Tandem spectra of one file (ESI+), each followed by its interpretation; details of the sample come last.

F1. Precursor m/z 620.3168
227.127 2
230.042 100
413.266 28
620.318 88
Unassigned. It comes off at 8.5 min.

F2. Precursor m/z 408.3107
145.101 29
149.132 11
201.164 7
215.179 9
309.257 100 C23H33+ (loss of CH9NO4)
319.242 8
337.252 27 C24H33O+ (loss of H9NO3)
355.263 79 C24H35O2+ (loss of 2 H2O + NH3)
373.273 76 C24H37O3+ (loss of H2O + NH3)
391.284 20 C24H39O4+ (loss of NH3)
Formula C24H38O4, ion [M+NH4]+. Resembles 12-Ketolithocholic acid (CC(CCC(=O)O)C1CCC2C3CCC4CC(O)CCC4(C)C3CC(=O)C12C) but not peak for peak; possibly an isomer. Compound class: Lipids and lipid-like molecules / Steroids and steroid derivatives. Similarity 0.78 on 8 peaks. It comes off at 8.1 min.

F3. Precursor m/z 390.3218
86.061 51 C4H8NO+
88.076 16 C4H10NO+
102.055 12 C4H8NO2+
132.066 100 C5H10NO3+
290.211 11
326.305 17 C20H40NO2+ (loss of CH2O2 + H2O)
344.316 12 C20H42NO3+ (loss of CH2O2)
354.300 11 C21H40NO3+ (loss of 2 H2O)
372.311 27 C21H42NO4+ (loss of H2O)
390.322 90 C21H44NO5+ (precursor)
C21H44NO5+; most likely C21H43NO5 as [M+H]+. No structure assigned. It comes off at 8.7 min.
Possible structures for C21H43NO5 [M+H]+ (probability): CCCCCCCCCCCCCCC(O)C(O)C(CO)NC(C)C(=O)O (in silico): 0.18; other: 0.82

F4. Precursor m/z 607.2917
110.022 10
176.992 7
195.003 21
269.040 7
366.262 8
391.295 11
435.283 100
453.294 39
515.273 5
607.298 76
No annotation. It comes off at 8.8 min.

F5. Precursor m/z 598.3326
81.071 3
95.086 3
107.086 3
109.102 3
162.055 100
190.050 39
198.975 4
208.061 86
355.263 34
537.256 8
No annotation. It comes off at 8.5 min.

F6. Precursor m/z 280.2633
79.055 6 C6H7+
81.071 11 C6H9+
83.086 5 C6H11+
91.055 4 C7H7+
93.070 5 C7H9+
95.086 11 C7H11+
109.102 4 C8H13+
250.253 9 C17H32N+ (loss of CH2O)
262.253 6 C18H32N+ (loss of H2O)
280.263 100 C18H34NO+ (precursor)
Ion formula C18H34NO+; adduct and structure open. It comes off at 8.4 min.

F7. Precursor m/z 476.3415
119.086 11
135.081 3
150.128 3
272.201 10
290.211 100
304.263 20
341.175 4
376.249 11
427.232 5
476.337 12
Not annotated. It comes off at 8.3 min.

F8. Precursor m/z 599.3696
146.060 72 C9H8NO+
174.055 44 C10H8NO2+
192.066 100 C10H10NO3+
245.154 2
337.252 3
355.263 43 C24H35O2+
C34H51N2O7+; most likely C34H47NO7 as [M+NH4]+. No structure assigned. Likely class: Steroids and steroid derivatives. It comes off at 8.9 min.
Possible structures for C34H47NO7 [M+NH4]+ (probability): CC(CCC(=O)O)C1CCC2C3C(O)CC4CC(OC(=O)CC5C(=O)Nc6ccccc65)CCC4(C)C3CC(O)C12C (in silico): 0.15; other: 0.85

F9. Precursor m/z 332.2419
81.070 32 C6H9+
95.086 35 C7H11+
109.102 28 C8H13+
135.117 28 C10H15+
139.076 31 C8H11O2+
201.164 64 C15H21+
219.174 61 C15H23O+
251.201 100 C16H27O2+ (loss of CH7NO3)
265.180 30 C16H25O3+ (loss of CH9NO2)
279.232 23
C17H34NO5+; most likely C17H30O5 as [M+NH4]+. No structure assigned. It comes off at 8.1 min.

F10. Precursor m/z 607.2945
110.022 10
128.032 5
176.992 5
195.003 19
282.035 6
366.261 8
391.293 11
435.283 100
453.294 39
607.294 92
No annotation. It comes off at 8.7 min.

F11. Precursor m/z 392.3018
81.070 35 C6H9+
95.086 39 C7H11+
109.101 24 C8H13+
121.101 20 C9H13+
257.190 21
275.200 98 C18H27O2+
293.211 100 C18H29O3+ (loss of C2H13NO3)
307.226 34 C19H31O3+ (loss of CH11NO3)
325.237 53 C19H33O4+ (loss of CH9NO2)
357.279 19
C20H42NO6+; most likely C20H38O6 as [M+NH4]+. No structure assigned. Likely class: Fatty Acyls. It comes off at 8.6 min.
Possible structures for C20H38O6 [M+NH4]+ (probability): Dimethyl (+/-)-phloionate, COC(=O)CCCCCCCC(O)C(O)CCCCCCCC(=O)OC: 0.20; other: 0.80

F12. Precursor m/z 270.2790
81.071 8 C6H9+
83.086 4 C6H11+
95.086 10 C7H11+
97.102 3 C7H13+
109.102 4 C8H13+
111.117 1 C8H15+
123.117 2 C9H15+
240.269 17 C16H34N+ (loss of CH2O)
252.269 5 C17H34N+ (loss of H2O)
270.279 100 C17H36NO+ (precursor)
Ion formula C17H36NO+; adduct and structure open. It comes off at 8.5 min.

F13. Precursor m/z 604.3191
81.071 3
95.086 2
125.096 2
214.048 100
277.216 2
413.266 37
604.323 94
Unknown. It comes off at 8.9 min.

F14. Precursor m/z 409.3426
84.081 100 C5H10N+
129.102 3
130.086 12 C6H12NO2+
147.113 7 C6H15N2O2+
346.310 11 C23H40NO+ (loss of CH5NO2)
409.342 31 C24H45N2O3+ (precursor)
C24H45N2O3+; most likely C24H44N2O3 as [M+H]+. No structure assigned. Likely class: Carboxylic acids and derivatives. It comes off at 8.9 min.

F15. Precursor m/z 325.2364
95.086 29 C7H11+
99.081 27 C6H11O+
109.102 26 C8H13+
139.112 23 C9H15O+
151.112 25 C10H15O+
163.112 25 C11H15O+
275.201 46 C18H27O2+ (loss of CH6O2)
293.211 100 C18H29O3+ (loss of CH4O)
307.226 29 C19H31O3+ (loss of H2O)
325.235 31 C19H33O4+ (precursor)
C19H33O4+; most likely C19H32O4 as [M+H]+. No structure assigned. Likely class: Fatty Acyls. It comes off at 8.1 min.

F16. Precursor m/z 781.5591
145.101 26 C11H13+
149.132 11 C11H17+
199.148 6 C15H19+
215.180 7 C16H23+
309.258 100 C23H33+
319.242 9 C24H31+
337.253 26 C24H33O+
355.263 82 C24H35O2+
373.274 97 C24H37O3+
391.285 31 C24H39O4+
Ion formula C48H77O8+; adduct and structure open. Likely class: Steroids and steroid derivatives. It comes off at 8.1 min.

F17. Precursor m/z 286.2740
81.070 4 C6H9+
83.086 3 C6H11+
95.086 6 C7H11+
109.101 3 C8H13+
226.253 3 C15H32N+ (loss of C2H4O2)
240.268 12 C16H34N+ (loss of CH2O2)
250.253 3 C17H32N+ (loss of 2 H2O)
256.263 43 C16H34NO+ (loss of CH2O)
268.263 30 C17H34NO+ (loss of H2O)
286.274 100 C17H36NO2+ (precursor)
Ion formula C17H36NO2+; adduct and structure open. It comes off at 8.8 min.

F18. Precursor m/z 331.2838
81.071 74 C6H9+
83.086 89 C6H11+
95.086 86 C7H11+
97.102 100 C7H13+
109.102 63 C8H13+
121.101 51 C9H13+
135.117 49 C10H15+
149.133 49 C11H17+
245.226 79 C18H29+ (loss of CH10O4)
263.237 97 C18H31O+ (loss of CH8O3)
C19H39O4+; most likely C19H38O4 as [M+H]+. No structure assigned. It comes off at 8.9 min.
Possible structures for C19H38O4 [M+H]+ (probability): methyl 10,18-dihydroxyoctadecanoate, COC(=O)CCCCCCCCC(O)CCCCCCCCO: 0.17; methyl 9,18-dihydroxyoctadecanoate, COC(=O)CCCCCCCC(O)CCCCCCCCCO: 0.16; methyl 9,10-dihydroxyoctadecanoate, CCCCCCCCC(O)C(O)CCCCCCCC(=O)OC: 0.06; other: 0.61

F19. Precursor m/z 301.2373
81.070 39 C6H9+
95.086 48 C7H11+
109.101 52 C8H13+
121.101 18 C9H13+
123.117 24 C9H15+
135.117 17 C10H15+
215.179 25 C16H23+ (loss of CH10O4)
233.190 31 C16H25O+ (loss of CH8O3)
251.200 100 C16H27O2+ (loss of CH6O2)
269.211 23 C16H29O3+ (loss of CH4O)
Ion formula C17H33O4+; adduct and structure open. It comes off at 8.2 min.

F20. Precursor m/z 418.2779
105.070 21 C8H9+
203.128 12 C10H19O4+
218.190 100 C15H24N+
287.201 20 C19H27O2+
305.211 22 C19H29O3+
315.196 17 C20H27O3+
333.206 46 C20H29O4+ (loss of CH11NO3)
351.217 17 C20H31O5+ (loss of CH9NO2)
365.233 44 C21H33O5+ (loss of 2 H2O + NH3)
383.243 11 C21H35O6+ (loss of H2O + NH3)
Ion formula C21H40NO7+; adduct and structure open. It comes off at 8.0 min.

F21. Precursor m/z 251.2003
81.070 67 C6H9+
95.086 73 C7H11+
107.086 19 C8H11+
109.102 71 C8H13+
121.101 24 C9H13+
123.117 27 C9H15+
135.117 18 C10H15+
215.179 25 C16H23+ (loss of 2 H2O)
233.190 31 C16H25O+ (loss of H2O)
251.200 100 C16H27O2+ (precursor)
Ion formula C16H27O2+; adduct and structure open. Possibly an in-source product of F19. It comes off at 8.2 min.

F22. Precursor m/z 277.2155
79.055 20 C6H7+
81.071 23 C6H9+
93.070 38 C7H9+
95.086 19 C7H11+
107.086 23 C8H11+
121.101 23 C9H13+
135.117 23 C10H15+
149.133 16 C11H17+
259.205 14 C18H27O+ (loss of H2O)
277.216 100 C18H29O2+ (precursor)
Ion formula C18H29O2+; adduct and structure open. It comes off at 8.5 min.

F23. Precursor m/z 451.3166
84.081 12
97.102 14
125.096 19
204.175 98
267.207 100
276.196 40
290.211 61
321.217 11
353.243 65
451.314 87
No annotation. It comes off at 8.2 min.

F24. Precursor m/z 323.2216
81.070 74 C6H9+
97.102 54 C7H13+
107.086 45 C8H11+
119.086 60 C9H11+
125.096 74 C8H13O+
135.081 39 C9H11O+
147.080 42 C10H11O+
273.185 100 C18H25O2+ (loss of CH6O2)
291.196 59 C18H27O3+ (loss of CH4O)
305.211 94 C19H29O3+ (loss of H2O)
Ion formula C19H31O4+; adduct and structure open. It comes off at 8.6 min.

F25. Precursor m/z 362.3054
131.049 9 C9H7O+
137.060 4 C8H9O2+
145.065 7 C10H9O+
149.060 69 C9H9O2+
151.075 48 C9H11O2+
159.080 8 C11H11O+
163.075 34 C10H11O2+
177.091 12 C11H13O2+
345.279 14 C23H37O2+ (loss of NH3)
362.305 100 C23H40NO2+ (precursor)
Ion formula C23H40NO2+; adduct and structure open. Likely class: Carboxylic acids and derivatives. It comes off at 8.8 min.

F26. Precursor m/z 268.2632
79.055 3 C6H7+
81.071 6 C6H9+
83.086 4 C6H11+
93.070 4 C7H9+
95.086 6 C7H11+
97.102 3 C7H13+
109.101 3 C8H13+
238.253 14 C16H32N+ (loss of CH2O)
250.253 11 C17H32N+ (loss of H2O)
268.263 100 C17H34NO+ (precursor)
Ion formula C17H34NO+; adduct and structure open. It comes off at 8.3 min.

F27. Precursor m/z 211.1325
81.034 100 C5H5O+
83.050 34 C5H7O+
83.086 49 C6H11+
91.055 27 C7H7+
95.050 42 C6H7O+
147.117 32 C11H15+ (loss of CH2O2 + H2O)
157.101 32 C12H13+ (loss of 3 H2O)
175.112 35 C12H15O+ (loss of 2 H2O)
193.122 77 C12H17O2+ (loss of H2O)
211.130 33
Ion formula C12H19O3+; adduct and structure open. It comes off at 8.3 min.

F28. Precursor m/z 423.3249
95.086 4 C7H11+
105.070 4
109.102 5 C8H13+
121.101 5 C9H13+
133.101 12 C10H13+
149.096 100 C10H13O+
159.117 5 C12H15+
189.127 52 C13H17O+
201.164 6 C15H21+
423.325 5 C29H43O2+ (precursor)
Ion formula C29H43O2+; adduct and structure open. Likely class: Prenol lipids. It comes off at 8.3 min.

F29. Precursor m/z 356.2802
81.071 18 C6H9+
88.040 11 C3H6NO2+
93.070 12 C7H9+
95.086 20 C7H11+
109.102 12 C8H13+
114.055 12 C5H8NO2+
121.101 11 C9H13+
308.258 76 C19H34NO2+ (loss of CH4O2)
320.259 19 C20H34NO2+ (loss of 2 H2O)
338.269 100 C20H36NO3+ (loss of H2O)
C20H38NO4+; most likely C20H37NO4 as [M+H]+. No structure assigned. It comes off at 8.5 min.

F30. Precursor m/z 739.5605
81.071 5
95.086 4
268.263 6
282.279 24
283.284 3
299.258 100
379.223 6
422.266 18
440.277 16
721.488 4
No confident match or formula. It comes off at 8.8 min.

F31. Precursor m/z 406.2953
145.101 8 C11H13+
147.117 23 C11H15+
165.127 4 C11H17O+
213.164 4 C16H21+
307.242 9 C23H31+ (loss of CH9NO4)
325.252 69 C23H33O+ (loss of CH7NO3)
335.237 9 C24H31O+ (loss of H9NO3)
353.247 21 C24H33O2+ (loss of 2 H2O + NH3)
371.258 100 C24H35O3+ (loss of H2O + NH3)
389.268 18 C24H37O4+ (loss of NH3)
Ion formula C24H40NO4+; adduct and structure open. Likely class: Steroids and steroid derivatives. It comes off at 8.2 min.

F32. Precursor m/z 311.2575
81.070 100 C6H9+
95.086 100 C7H11+
109.102 53 C8H13+
121.101 36 C9H13+
123.117 25 C9H15+
135.117 25 C10H15+
147.117 22 C11H15+
161.132 25 C12H17+
261.221 23 C18H29O+ (loss of CH6O2)
279.232 21 C18H31O2+ (loss of CH4O)
Ion formula C19H35O3+; adduct and structure open. It comes off at 8.4 min.

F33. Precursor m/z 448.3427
105.070 100 C8H9+
234.185 79 C15H24NO+
248.201 5 C16H26NO+
302.212 9 C19H28NO2+
331.191 7
334.238 75 C20H32NO3+
349.201 6
363.216 12
430.332 10 C27H44NO3+ (loss of H2O)
448.343 59 C27H46NO4+ (precursor)
Formula only (level 4): ion C27H46NO4+; adduct uncertain. It comes off at 8.5 min.

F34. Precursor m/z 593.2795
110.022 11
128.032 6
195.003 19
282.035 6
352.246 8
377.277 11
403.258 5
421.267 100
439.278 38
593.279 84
Not annotated. It comes off at 8.3 min.

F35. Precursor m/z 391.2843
145.101 37 C11H13+
149.133 14 C11H17+
199.148 9 C15H19+
201.164 9 C15H21+
215.179 10 C16H23+
309.258 100 C23H33+ (loss of CH6O4)
319.242 10 C24H31+ (loss of H8O4)
337.253 25 C24H33O+ (loss of 3 H2O)
355.263 63 C24H35O2+ (loss of 2 H2O)
373.274 29 C24H37O3+ (loss of H2O)
C24H38O4, seen as [M+H]+. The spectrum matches 12-Ketolithocholic acid, CC(CCC(=O)O)C1CCC2C3CCC4CC(O)CCC4(C)C3CC(=O)C12C (MSI level 2). Class: Steroids and steroid derivatives. It comes off at 8.1 min.

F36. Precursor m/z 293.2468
81.070 94 C6H9+
93.070 15 C7H9+
95.086 100 C7H11+
109.102 49 C8H13+
121.101 16 C9H13+
123.117 25 C9H15+
137.133 16 C10H17+
144.044 24
173.133 14
293.247 20 C19H33O2+ (precursor)
Ion formula C19H33O2+; adduct and structure open. Likely class: Fatty Acyls. It comes off at 8.5 min.

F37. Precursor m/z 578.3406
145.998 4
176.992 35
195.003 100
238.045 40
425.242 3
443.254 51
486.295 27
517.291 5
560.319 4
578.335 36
No annotation. It comes off at 9.0 min.

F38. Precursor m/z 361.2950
81.071 66 C6H9+
95.086 71 C7H11+
109.102 48 C8H13+
121.101 27 C9H13+
123.117 26 C9H15+
135.117 22 C10H15+
243.211 19 C18H27+
261.221 43 C18H29O+
279.232 100 C18H31O2+ (loss of C2H10O3)
311.258 26 C19H35O3+ (loss of CH6O2)
C20H41O5+; most likely C20H40O5 as [M+H]+. No structure assigned. Likely class: Fatty Acyls. It comes off at 8.5 min.

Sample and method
Source: Mus musculus
MS platform: Q Exactive
Study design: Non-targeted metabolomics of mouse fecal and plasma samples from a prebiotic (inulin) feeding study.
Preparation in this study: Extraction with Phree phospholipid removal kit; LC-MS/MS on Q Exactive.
Treatment: inulin prebiotic
Extract: Phree phospholipid removal kit
Material: feces
Title: Plasma and Fecal Samples
